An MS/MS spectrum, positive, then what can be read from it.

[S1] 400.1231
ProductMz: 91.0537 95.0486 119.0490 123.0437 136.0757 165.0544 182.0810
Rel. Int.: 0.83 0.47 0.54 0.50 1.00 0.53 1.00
Ion formula C17H22NO10+; adduct and structure open. Class: Carboxylic acids and derivatives.
Annotated peaks: 91.0537: C7H7+; 95.0486: C6H7O+; 119.0490: C8H7O+; 123.0437: C7H7O2+; 136.0757: C8H10NO+; 165.0544: C9H9O3+; 182.0810: C9H12NO3+
